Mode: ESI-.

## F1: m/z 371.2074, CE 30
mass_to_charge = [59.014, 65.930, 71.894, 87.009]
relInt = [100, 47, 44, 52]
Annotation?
The ion is C19H31O7-. (p = 0.92). Retention time: 180 s.
Peak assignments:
  59.014 = C2H3O2-
  87.009 = C3H3O3-

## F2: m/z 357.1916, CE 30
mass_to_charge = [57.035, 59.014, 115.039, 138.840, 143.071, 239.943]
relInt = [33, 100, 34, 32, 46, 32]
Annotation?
The ion is C18H29O7-. (p = 0.99). Retention time: 177 s.
Peak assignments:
  57.035 = C3H5O-
  59.014 = C2H3O2-
  115.039 = C5H7O3-
  143.071 = C7H11O3-

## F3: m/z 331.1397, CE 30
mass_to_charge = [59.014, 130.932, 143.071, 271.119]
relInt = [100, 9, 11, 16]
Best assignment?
The ion is C15H23O8-. (p = 1.00). Retention time: 181 s.
Peak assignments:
  59.014 = C2H3O2-
  143.071 = C7H11O3-
  271.119 = C13H19O6-

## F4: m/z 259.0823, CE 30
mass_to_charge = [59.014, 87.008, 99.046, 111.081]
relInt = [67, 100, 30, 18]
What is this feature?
The ion is C11H15O7-. (p = 0.99). Retention time: 177 s.
Peak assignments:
  59.014 = C2H3O2-
  87.008 = C3H3O3-
  99.046 = C5H7O2-
  111.081 = C7H11O-

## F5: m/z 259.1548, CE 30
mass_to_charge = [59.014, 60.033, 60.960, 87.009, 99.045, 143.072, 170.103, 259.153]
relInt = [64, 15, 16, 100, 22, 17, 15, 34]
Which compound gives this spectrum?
The ion is C13H23O5-. (p = 1.00). Retention time: 179 s.
Peak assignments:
  59.014 = C2H3O2-
  87.009 = C3H3O3-
  99.045 = C5H7O2-
  143.072 = C7H11O3-
  259.153 = C13H23O5- precursor

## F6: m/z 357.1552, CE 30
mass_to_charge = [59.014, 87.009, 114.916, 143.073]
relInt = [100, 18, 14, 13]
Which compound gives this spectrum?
The ion is C17H25O8-. (p = 0.96). Retention time: 182 s.
Peak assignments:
  59.014 = C2H3O2-
  87.009 = C3H3O3-

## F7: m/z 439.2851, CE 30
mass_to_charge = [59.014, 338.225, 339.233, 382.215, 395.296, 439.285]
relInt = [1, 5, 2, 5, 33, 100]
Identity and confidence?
Likely formula C28H40O4 ([M-H]-, ion C28H39O4-). (p = 0.89). Retention time: 181 s.
Peak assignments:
  338.225 = C23H30O2-•
  339.233 = C23H31O2-
  382.215 = C24H30O4-•
  395.296 = C27H39O2-
  439.285 = C28H39O4- precursor

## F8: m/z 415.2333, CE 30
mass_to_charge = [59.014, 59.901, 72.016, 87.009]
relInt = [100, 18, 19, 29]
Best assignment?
The ion is C21H35O8-. (p = 0.93). Retention time: 180 s.
Peak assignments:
  59.014 = C2H3O2-
  87.009 = C3H3O3-

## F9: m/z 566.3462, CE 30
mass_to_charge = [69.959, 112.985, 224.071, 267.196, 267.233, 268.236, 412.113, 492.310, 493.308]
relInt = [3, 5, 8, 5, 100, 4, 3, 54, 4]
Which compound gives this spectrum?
The ion is C27H53NO9P-. (p = 1.00). Retention time: 177 s.
Peak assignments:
  224.071 = C14H10NO2-
  267.196 = C16H27O3-
  267.233 = C17H31O2-
  492.310 = C24H47NO7P-

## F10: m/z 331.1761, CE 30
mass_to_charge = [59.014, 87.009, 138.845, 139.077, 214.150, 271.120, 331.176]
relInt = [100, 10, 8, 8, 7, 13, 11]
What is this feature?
The ion is C16H27O7-. (p = 0.98). Retention time: 179 s.
Peak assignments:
  59.014 = C2H3O2-
  87.009 = C3H3O3-
  139.077 = C8H11O2-
  331.176 = C16H27O7- precursor

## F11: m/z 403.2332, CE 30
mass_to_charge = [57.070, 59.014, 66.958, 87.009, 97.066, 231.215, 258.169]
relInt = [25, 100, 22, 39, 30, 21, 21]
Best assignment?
The ion is C20H35O8-. (p = 0.97). Retention time: 176 s.
Peak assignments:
  59.014 = C2H3O2-
  87.009 = C3H3O3-
  97.066 = C6H9O-

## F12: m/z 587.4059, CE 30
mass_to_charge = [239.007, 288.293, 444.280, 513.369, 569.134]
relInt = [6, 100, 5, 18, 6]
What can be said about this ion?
No confident match or formula. Retention time: 182 s.

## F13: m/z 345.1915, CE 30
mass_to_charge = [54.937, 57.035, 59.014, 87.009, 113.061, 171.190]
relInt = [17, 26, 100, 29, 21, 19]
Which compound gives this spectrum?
The ion is C17H29O7-. (p = 0.98). Retention time: 181 s.
Peak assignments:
  57.035 = C3H5O-
  59.014 = C2H3O2-
  87.009 = C3H3O3-
  113.061 = C6H9O2-

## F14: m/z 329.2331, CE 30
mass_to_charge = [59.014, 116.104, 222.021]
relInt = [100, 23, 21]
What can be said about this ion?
The ion is C18H33O5-. (p = 0.91). Retention time: 177 s.
Peak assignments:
  59.014 = C2H3O2-

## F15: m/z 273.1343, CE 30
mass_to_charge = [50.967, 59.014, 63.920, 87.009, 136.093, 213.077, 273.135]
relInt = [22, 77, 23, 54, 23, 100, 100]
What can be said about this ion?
The ion is C13H21O6-. (p = 0.99). Retention time: 177 s.
Peak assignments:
  59.014 = C2H3O2-
  87.009 = C3H3O3-
  213.077 = C10H13O5-
  273.135 = C13H21O6- precursor

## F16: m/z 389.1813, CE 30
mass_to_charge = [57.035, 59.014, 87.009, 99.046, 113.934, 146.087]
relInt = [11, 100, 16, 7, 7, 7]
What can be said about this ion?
The ion is C18H29O9-. (p = 0.99). Retention time: 180 s.
Peak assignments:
  57.035 = C3H5O-
  59.014 = C2H3O2-
  87.009 = C3H3O3-
  99.046 = C5H7O2-

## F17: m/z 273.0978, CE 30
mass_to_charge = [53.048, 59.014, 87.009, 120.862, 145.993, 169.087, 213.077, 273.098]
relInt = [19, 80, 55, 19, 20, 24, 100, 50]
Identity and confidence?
The ion is C12H17O7-. (p = 0.99). Retention time: 180 s.
Peak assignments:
  59.014 = C2H3O2-
  87.009 = C3H3O3-
  169.087 = C9H13O3-
  213.077 = C10H13O5-
  273.098 = C12H17O7- precursor

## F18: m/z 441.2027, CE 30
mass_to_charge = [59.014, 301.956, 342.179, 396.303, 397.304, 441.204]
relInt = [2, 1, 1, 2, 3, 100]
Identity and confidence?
No annotation. Retention time: 178 s.

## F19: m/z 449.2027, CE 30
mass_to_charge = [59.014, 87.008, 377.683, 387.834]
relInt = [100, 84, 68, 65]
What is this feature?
The ion is C20H33O11-. This ion alone may not settle the call. (p = 0.91). Retention time: 177 s.
Peak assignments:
  59.014 = C2H3O2-
  87.008 = C3H3O3-

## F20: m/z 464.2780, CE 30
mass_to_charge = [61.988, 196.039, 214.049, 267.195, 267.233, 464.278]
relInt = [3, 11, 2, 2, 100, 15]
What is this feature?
Level 3: LPE 17:1 | C22H44NO7P | [M-H]-. Retention time: 178 s.
Peak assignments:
  196.039 = C5H11NO5P-
  267.233 = C17H31O2-
  464.278 = C22H43NO7P- precursor

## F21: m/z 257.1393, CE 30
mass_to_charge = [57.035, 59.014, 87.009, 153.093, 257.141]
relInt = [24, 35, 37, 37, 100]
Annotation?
The ion is C13H21O5-. (p = 0.99). Retention time: 180 s.
Peak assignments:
  57.035 = C3H5O-
  59.014 = C2H3O2-
  87.009 = C3H3O3-
  153.093 = C9H13O2-
  257.141 = C13H21O5- precursor

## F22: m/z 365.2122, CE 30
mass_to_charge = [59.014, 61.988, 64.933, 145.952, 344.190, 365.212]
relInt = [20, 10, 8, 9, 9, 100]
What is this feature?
Unassigned. Retention time: 178 s.

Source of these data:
Source: Caenorhabditis elegans
MS platform: Thermo Orbitrap ID-X Tribrid
Run details: medium: NGM plates with OP50, 51 mM NaCl; time: day 1 adult; method: negative mode lipidomics, C18; material: whole worms (day 1 adults); genotype: osm-8(dr170) ptr-23(dr180) double mutant; chromatography: Reversed phase; Thermo Accucore Vanquish C18+ UHPLC (100 x 2.1mm, 1.5um)
Dataset: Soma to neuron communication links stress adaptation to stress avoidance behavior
